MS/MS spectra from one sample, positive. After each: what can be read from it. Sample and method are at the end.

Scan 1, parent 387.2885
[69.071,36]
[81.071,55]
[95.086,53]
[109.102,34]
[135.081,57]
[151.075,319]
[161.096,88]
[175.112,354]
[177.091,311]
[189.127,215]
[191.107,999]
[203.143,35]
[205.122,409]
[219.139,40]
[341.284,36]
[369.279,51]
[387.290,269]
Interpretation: Best ion formula, uncertain: C25H39O3+. (p = 0.89). Eluted at 6.1 min.
Peak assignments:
m/z 81.071 C6H9+
m/z 95.086 C7H11+
m/z 135.081 C9H11O+
m/z 151.075 C9H11O2+
m/z 161.096 C11H13O+
m/z 175.112 C12H15O+
m/z 177.091 C11H13O2+
m/z 189.127 C13H17O+
m/z 191.107 C12H15O2+
m/z 205.122 C13H17O2+
m/z 219.139 C14H19O2+
m/z 369.279 C25H37O2+
m/z 387.290 C25H39O3+ precursor

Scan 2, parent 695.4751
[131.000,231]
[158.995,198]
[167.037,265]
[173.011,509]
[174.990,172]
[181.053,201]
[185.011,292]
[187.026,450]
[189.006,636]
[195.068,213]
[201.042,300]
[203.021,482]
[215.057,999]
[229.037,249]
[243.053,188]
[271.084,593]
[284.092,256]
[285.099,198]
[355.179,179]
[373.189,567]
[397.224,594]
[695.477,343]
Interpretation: No annotation. Eluted at 5.9 min.

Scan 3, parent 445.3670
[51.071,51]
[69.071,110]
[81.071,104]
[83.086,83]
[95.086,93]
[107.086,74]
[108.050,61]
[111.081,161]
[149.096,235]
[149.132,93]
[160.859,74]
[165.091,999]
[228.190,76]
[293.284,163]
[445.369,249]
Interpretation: Composition C29H49O3+; not identified further. Likely class: Prenol lipids. (p = 1.00). Eluted at 6.3 min.
Peak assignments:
m/z 69.071 C5H9+
m/z 81.071 C6H9+
m/z 83.086 C6H11+
m/z 95.086 C7H11+
m/z 107.086 C8H11+
m/z 111.081 C7H11O+
m/z 149.096 C10H13O+
m/z 149.132 C11H17+
m/z 165.091 C10H13O2+
m/z 293.284 C20H37O+
m/z 445.369 C29H49O3+ precursor

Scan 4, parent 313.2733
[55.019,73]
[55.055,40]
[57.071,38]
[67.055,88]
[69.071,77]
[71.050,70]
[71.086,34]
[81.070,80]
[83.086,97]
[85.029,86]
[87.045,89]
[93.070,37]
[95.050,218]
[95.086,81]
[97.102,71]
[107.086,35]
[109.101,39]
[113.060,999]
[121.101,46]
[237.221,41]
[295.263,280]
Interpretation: Composition C19H37O3+; not identified further. (p = 0.99). Eluted at 6.1 min.
Peak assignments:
m/z 55.019 C3H3O+
m/z 55.055 C4H7+
m/z 67.055 C5H7+
m/z 69.071 C5H9+
m/z 71.050 C4H7O+
m/z 81.070 C6H9+
m/z 83.086 C6H11+
m/z 85.029 C4H5O2+
m/z 87.045 C4H7O2+
m/z 95.050 C6H7O+
m/z 95.086 C7H11+
m/z 97.102 C7H13+
m/z 113.060 C6H9O2+
m/z 121.101 C9H13+
m/z 237.221 C16H29O+
m/z 295.263 C19H35O2+

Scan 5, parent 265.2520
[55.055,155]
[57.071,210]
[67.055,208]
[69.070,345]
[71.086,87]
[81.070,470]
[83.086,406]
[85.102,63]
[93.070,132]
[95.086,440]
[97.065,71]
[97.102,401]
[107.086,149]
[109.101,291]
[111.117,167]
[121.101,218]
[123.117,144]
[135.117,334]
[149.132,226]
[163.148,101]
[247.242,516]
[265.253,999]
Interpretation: Composition C18H33O+; not identified further. Likely class: Fatty Acyls. (p = 1.00). Eluted at 6.4 min.
Peak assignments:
m/z 55.055 C4H7+
m/z 57.071 C4H9+
m/z 67.055 C5H7+
m/z 69.070 C5H9+
m/z 71.086 C5H11+
m/z 81.070 C6H9+
m/z 83.086 C6H11+
m/z 85.102 C6H13+
m/z 93.070 C7H9+
m/z 95.086 C7H11+
m/z 97.065 C6H9O+
m/z 97.102 C7H13+
m/z 107.086 C8H11+
m/z 109.101 C8H13+
m/z 111.117 C8H15+
m/z 121.101 C9H13+
m/z 123.117 C9H15+
m/z 135.117 C10H15+
m/z 149.132 C11H17+
m/z 163.148 C12H19+
m/z 247.242 C18H31+
m/z 265.253 C18H33O+ precursor

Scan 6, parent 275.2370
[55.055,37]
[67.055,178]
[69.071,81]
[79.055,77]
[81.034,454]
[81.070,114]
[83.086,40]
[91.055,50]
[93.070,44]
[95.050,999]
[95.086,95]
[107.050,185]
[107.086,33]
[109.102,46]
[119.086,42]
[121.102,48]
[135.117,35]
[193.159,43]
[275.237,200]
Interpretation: Composition C19H31O+; not identified further. (p = 0.99). Eluted at 6.2 min.
Peak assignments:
m/z 67.055 C5H7+
m/z 69.071 C5H9+
m/z 79.055 C6H7+
m/z 81.034 C5H5O+
m/z 81.070 C6H9+
m/z 83.086 C6H11+
m/z 91.055 C7H7+
m/z 93.070 C7H9+
m/z 95.050 C6H7O+
m/z 95.086 C7H11+
m/z 107.050 C7H7O+
m/z 109.102 C8H13+
m/z 119.086 C9H11+
m/z 121.102 C9H13+
m/z 193.159 C13H21O+
m/z 275.237 C19H31O+ precursor

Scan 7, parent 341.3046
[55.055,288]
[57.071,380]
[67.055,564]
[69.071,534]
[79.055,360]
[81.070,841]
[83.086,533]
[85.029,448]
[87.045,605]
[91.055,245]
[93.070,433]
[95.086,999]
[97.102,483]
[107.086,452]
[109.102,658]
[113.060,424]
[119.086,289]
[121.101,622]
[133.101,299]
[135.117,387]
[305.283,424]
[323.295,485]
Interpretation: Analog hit: FA 22:1 | [M+H]+ | delta +1.9793 | +O -CH2. So [M+H]+ of C21H40O3. The link is tentative. Eluted at 6.0 min.
Peak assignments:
m/z 55.055 C4H7+
m/z 57.071 C4H9+
m/z 67.055 C5H7+
m/z 69.071 C5H9+
m/z 79.055 C6H7+
m/z 81.070 C6H9+
m/z 83.086 C6H11+
m/z 85.029 C4H5O2+
m/z 87.045 C4H7O2+
m/z 93.070 C7H9+
m/z 95.086 C7H11+
m/z 97.102 C7H13+
m/z 107.086 C8H11+
m/z 109.102 C8H13+
m/z 113.060 C6H9O2+
m/z 121.101 C9H13+
m/z 135.117 C10H15+
m/z 305.283 C21H37O+
m/z 323.295 C21H39O2+

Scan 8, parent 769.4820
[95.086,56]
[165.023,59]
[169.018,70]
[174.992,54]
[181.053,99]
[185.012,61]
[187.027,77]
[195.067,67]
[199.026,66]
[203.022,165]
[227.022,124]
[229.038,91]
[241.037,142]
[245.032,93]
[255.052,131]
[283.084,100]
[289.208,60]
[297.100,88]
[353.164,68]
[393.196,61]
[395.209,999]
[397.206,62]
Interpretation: Unknown. Eluted at 6.0 min.

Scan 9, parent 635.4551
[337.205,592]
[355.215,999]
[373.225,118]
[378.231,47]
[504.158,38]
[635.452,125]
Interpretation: Not annotated. Eluted at 6.0 min.

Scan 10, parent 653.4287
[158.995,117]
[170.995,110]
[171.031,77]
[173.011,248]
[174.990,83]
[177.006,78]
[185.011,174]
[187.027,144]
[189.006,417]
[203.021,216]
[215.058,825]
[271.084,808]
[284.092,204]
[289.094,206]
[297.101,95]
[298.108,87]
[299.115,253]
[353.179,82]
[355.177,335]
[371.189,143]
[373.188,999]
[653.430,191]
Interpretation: Unknown. Eluted at 5.9 min.

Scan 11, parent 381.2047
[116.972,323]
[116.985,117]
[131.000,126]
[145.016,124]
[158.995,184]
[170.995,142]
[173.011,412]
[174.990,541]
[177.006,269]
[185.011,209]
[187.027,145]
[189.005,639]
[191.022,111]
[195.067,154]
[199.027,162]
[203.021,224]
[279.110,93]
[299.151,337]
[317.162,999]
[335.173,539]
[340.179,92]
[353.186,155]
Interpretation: No annotation. Eluted at 6.4 min.

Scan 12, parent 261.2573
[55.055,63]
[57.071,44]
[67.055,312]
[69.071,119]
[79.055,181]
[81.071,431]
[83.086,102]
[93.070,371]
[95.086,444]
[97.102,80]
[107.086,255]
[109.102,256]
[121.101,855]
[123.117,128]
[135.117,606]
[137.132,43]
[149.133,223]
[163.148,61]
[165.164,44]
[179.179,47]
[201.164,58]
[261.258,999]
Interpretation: Composition C19H33+; not identified further. (p = 1.00). Eluted at 5.8 min.
Peak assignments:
m/z 55.055 C4H7+
m/z 57.071 C4H9+
m/z 67.055 C5H7+
m/z 69.071 C5H9+
m/z 79.055 C6H7+
m/z 81.071 C6H9+
m/z 83.086 C6H11+
m/z 93.070 C7H9+
m/z 95.086 C7H11+
m/z 97.102 C7H13+
m/z 107.086 C8H11+
m/z 109.102 C8H13+
m/z 121.101 C9H13+
m/z 123.117 C9H15+
m/z 135.117 C10H15+
m/z 137.132 C10H17+
m/z 149.133 C11H17+
m/z 163.148 C12H19+
m/z 165.164 C12H21+
m/z 179.179 C13H23+
m/z 261.258 C19H33+ precursor

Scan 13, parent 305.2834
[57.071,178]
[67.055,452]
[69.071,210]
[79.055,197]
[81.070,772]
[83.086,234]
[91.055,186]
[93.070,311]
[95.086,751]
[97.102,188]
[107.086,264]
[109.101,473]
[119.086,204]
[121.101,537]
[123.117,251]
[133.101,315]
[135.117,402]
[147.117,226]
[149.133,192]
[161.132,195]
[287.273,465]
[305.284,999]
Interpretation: Composition C21H37O+; not identified further. (p = 1.00). Eluted at 5.9 min.
Peak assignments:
m/z 57.071 C4H9+
m/z 67.055 C5H7+
m/z 69.071 C5H9+
m/z 79.055 C6H7+
m/z 81.070 C6H9+
m/z 83.086 C6H11+
m/z 91.055 C7H7+
m/z 93.070 C7H9+
m/z 95.086 C7H11+
m/z 97.102 C7H13+
m/z 107.086 C8H11+
m/z 109.101 C8H13+
m/z 119.086 C9H11+
m/z 121.101 C9H13+
m/z 123.117 C9H15+
m/z 133.101 C10H13+
m/z 135.117 C10H15+
m/z 147.117 C11H15+
m/z 149.133 C11H17+
m/z 161.132 C12H17+
m/z 287.273 C21H35+
m/z 305.284 C21H37O+ precursor

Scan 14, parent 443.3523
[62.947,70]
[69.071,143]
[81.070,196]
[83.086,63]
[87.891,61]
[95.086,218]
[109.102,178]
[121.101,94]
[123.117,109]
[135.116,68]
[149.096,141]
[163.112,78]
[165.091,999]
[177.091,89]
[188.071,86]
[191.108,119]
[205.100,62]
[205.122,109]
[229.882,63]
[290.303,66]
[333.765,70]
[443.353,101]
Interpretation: Composition C29H47O3+; not identified further. Likely class: Prenol lipids. (p = 1.00). Eluted at 6.4 min.
Peak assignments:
m/z 69.071 C5H9+
m/z 81.070 C6H9+
m/z 83.086 C6H11+
m/z 95.086 C7H11+
m/z 109.102 C8H13+
m/z 121.101 C9H13+
m/z 123.117 C9H15+
m/z 135.116 C10H15+
m/z 149.096 C10H13O+
m/z 163.112 C11H15O+
m/z 165.091 C10H13O2+
m/z 177.091 C11H13O2+
m/z 191.108 C12H15O2+
m/z 443.353 C29H47O3+ precursor

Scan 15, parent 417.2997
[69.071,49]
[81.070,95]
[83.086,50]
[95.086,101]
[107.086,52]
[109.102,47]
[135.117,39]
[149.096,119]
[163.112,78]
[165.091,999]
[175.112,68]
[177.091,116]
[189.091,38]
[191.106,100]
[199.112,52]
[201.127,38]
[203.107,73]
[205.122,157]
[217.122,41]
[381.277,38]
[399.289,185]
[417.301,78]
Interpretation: Composition C26H41O4+; not identified further. Likely class: Prenol lipids. (p = 1.00). Eluted at 6.3 min.
Peak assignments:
m/z 69.071 C5H9+
m/z 81.070 C6H9+
m/z 83.086 C6H11+
m/z 95.086 C7H11+
m/z 107.086 C8H11+
m/z 109.102 C8H13+
m/z 149.096 C10H13O+
m/z 163.112 C11H15O+
m/z 165.091 C10H13O2+
m/z 175.112 C12H15O+
m/z 177.091 C11H13O2+
m/z 191.106 C12H15O2+
m/z 199.112 C14H15O+
m/z 203.107 C13H15O2+
m/z 205.122 C13H17O2+
m/z 217.122 C14H17O2+
m/z 399.289 C26H39O3+
m/z 417.301 C26H41O4+ precursor

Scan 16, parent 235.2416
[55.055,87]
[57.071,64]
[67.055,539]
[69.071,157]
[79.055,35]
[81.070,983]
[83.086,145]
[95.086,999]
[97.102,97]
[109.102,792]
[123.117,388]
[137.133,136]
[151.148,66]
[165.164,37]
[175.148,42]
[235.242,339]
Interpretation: Composition C17H31+; not identified further. (p = 1.00). Eluted at 6.0 min.
Peak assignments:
m/z 55.055 C4H7+
m/z 57.071 C4H9+
m/z 67.055 C5H7+
m/z 69.071 C5H9+
m/z 81.070 C6H9+
m/z 83.086 C6H11+
m/z 95.086 C7H11+
m/z 97.102 C7H13+
m/z 109.102 C8H13+
m/z 123.117 C9H15+
m/z 137.133 C10H17+
m/z 151.148 C11H19+
m/z 235.242 C17H31+ precursor
Structure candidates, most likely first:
heptadeca-8,10-dien-7-ol, CCCCCCC=CC=CC(O)CCCCCC as [M+H-H2O]+ (0.14)
heptadeca-9,11-dien-8-ol, CCCCCC=CC=CC(O)CCCCCCC as [M+H-H2O]+ (0.14)
heptadeca-7,9-dien-6-ol, CCCCCCCC=CC=CC(O)CCCCC as [M+H-H2O]+ (0.13)
3Z,6Z,9Z-Heptadecatriene, CCC=CCC=CCC=CCCCCCCC as [M+H]+ (0.08)
other (0.51)

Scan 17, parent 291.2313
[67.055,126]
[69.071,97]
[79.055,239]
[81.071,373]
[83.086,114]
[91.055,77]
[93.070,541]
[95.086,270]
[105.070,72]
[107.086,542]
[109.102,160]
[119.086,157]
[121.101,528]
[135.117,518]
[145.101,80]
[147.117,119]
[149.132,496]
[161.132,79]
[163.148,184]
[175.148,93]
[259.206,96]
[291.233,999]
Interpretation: Composition C19H31O2+; not identified further. Likely class: Fatty Acyls. (p = 1.00). Eluted at 6.2 min.
Peak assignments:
m/z 67.055 C5H7+
m/z 69.071 C5H9+
m/z 79.055 C6H7+
m/z 81.071 C6H9+
m/z 83.086 C6H11+
m/z 91.055 C7H7+
m/z 93.070 C7H9+
m/z 95.086 C7H11+
m/z 105.070 C8H9+
m/z 107.086 C8H11+
m/z 109.102 C8H13+
m/z 119.086 C9H11+
m/z 121.101 C9H13+
m/z 135.117 C10H15+
m/z 145.101 C11H13+
m/z 147.117 C11H15+
m/z 149.132 C11H17+
m/z 161.132 C12H17+
m/z 163.148 C12H19+
m/z 175.148 C13H19+
m/z 259.206 C18H27O+
m/z 291.233 C19H31O2+ precursor

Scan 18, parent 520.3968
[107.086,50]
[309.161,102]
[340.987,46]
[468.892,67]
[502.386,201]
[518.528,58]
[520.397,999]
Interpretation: No confident match or formula. Eluted at 6.1 min.

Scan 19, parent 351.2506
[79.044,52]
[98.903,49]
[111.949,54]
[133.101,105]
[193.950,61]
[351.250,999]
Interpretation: Unknown. Eluted at 6.0 min.

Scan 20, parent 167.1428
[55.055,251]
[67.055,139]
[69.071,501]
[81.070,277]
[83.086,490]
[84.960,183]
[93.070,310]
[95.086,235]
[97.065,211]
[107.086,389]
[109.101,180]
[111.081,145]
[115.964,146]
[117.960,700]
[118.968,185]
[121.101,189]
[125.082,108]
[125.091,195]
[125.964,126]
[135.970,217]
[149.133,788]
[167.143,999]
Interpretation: Composition C11H19O+; not identified further. (p = 1.00). Eluted at 5.8 min.
Peak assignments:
m/z 55.055 C4H7+
m/z 67.055 C5H7+
m/z 69.071 C5H9+
m/z 81.070 C6H9+
m/z 83.086 C6H11+
m/z 93.070 C7H9+
m/z 95.086 C7H11+
m/z 97.065 C6H9O+
m/z 107.086 C8H11+
m/z 109.101 C8H13+
m/z 111.081 C7H11O+
m/z 121.101 C9H13+
m/z 149.133 C11H17+
m/z 167.143 C11H19O+ precursor

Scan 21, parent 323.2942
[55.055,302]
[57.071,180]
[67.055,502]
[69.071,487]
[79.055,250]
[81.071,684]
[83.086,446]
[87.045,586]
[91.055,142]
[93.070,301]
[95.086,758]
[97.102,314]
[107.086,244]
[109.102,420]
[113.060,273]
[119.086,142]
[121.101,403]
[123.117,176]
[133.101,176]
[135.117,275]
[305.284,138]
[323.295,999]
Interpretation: Composition C21H39O2+; not identified further. Likely class: Fatty Acyls. (p = 1.00). Eluted at 6.4 min.
Peak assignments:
m/z 55.055 C4H7+
m/z 57.071 C4H9+
m/z 67.055 C5H7+
m/z 69.071 C5H9+
m/z 79.055 C6H7+
m/z 81.071 C6H9+
m/z 83.086 C6H11+
m/z 87.045 C4H7O2+
m/z 91.055 C7H7+
m/z 93.070 C7H9+
m/z 95.086 C7H11+
m/z 97.102 C7H13+
m/z 107.086 C8H11+
m/z 109.102 C8H13+
m/z 113.060 C6H9O2+
m/z 119.086 C9H11+
m/z 121.101 C9H13+
m/z 123.117 C9H15+
m/z 133.101 C10H13+
m/z 135.117 C10H15+
m/z 305.284 C21H37O+
m/z 323.295 C21H39O2+ precursor

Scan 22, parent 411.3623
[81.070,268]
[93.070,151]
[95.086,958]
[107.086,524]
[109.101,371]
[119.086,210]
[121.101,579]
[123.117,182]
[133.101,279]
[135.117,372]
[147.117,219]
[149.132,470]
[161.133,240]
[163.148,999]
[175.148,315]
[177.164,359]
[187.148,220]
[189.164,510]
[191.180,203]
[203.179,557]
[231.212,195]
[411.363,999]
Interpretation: Composition C29H47O+; not identified further. Likely class: Prenol lipids. (p = 1.00). Eluted at 6.3 min.
Peak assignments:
m/z 81.070 C6H9+
m/z 93.070 C7H9+
m/z 95.086 C7H11+
m/z 107.086 C8H11+
m/z 109.101 C8H13+
m/z 119.086 C9H11+
m/z 121.101 C9H13+
m/z 123.117 C9H15+
m/z 133.101 C10H13+
m/z 135.117 C10H15+
m/z 147.117 C11H15+
m/z 149.132 C11H17+
m/z 161.133 C12H17+
m/z 163.148 C12H19+
m/z 175.148 C13H19+
m/z 177.164 C13H21+
m/z 187.148 C14H19+
m/z 189.164 C14H21+
m/z 191.180 C14H23+
m/z 203.179 C15H23+
m/z 231.212 C17H27+
m/z 411.363 C29H47O+ precursor

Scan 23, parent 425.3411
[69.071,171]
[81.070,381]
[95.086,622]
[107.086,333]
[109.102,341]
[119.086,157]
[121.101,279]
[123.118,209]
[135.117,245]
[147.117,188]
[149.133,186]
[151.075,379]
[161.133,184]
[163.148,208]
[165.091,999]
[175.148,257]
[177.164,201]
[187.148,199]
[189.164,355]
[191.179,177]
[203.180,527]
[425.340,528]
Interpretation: No annotation. Eluted at 6.0 min.

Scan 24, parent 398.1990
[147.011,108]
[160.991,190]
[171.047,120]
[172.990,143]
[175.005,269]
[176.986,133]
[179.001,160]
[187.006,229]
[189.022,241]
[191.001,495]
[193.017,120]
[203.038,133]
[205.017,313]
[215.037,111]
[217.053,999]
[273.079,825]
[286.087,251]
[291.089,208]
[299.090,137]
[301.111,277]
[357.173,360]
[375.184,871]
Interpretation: No annotation. Eluted at 5.9 min.

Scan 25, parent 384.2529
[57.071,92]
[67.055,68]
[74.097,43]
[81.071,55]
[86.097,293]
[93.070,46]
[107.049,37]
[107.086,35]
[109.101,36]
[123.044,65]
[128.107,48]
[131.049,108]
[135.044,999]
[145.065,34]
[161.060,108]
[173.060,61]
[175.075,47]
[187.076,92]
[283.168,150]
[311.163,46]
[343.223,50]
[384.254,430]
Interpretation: [M+H]+, C24H33NO3, CC(C)CNC(=O)C=CC=CCCCCCCC=Cc1ccc2c(c1)OCO2, guineensine [level 2] Chain, branch and double-bond positions are not determined. Eluted at 6.1 min.
Peak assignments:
m/z 57.071 C4H9+
m/z 67.055 C5H7+
m/z 74.097 C4H12N+
m/z 81.071 C6H9+
m/z 86.097 C5H12N+
m/z 107.049 C7H7O+
m/z 109.101 C8H13+
m/z 123.044 C7H7O2+
m/z 128.107 C7H14NO+
m/z 131.049 C9H7O+
m/z 135.044 C8H7O2+
m/z 161.060 C10H9O2+
m/z 173.060 C11H9O2+
m/z 175.075 C11H11O2+
m/z 187.076 C12H11O2+
m/z 384.254 C24H34NO3+ precursor

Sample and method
Source: Homo sapiens
Mass spectrometer: Q Exactive
Treatment: anti-inflammatory diet
Extract: methanol-water (1:1)
Time: visit T3
Method: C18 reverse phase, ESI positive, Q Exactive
Material: feces
Clinical group: rheumatoid arthritis
Study: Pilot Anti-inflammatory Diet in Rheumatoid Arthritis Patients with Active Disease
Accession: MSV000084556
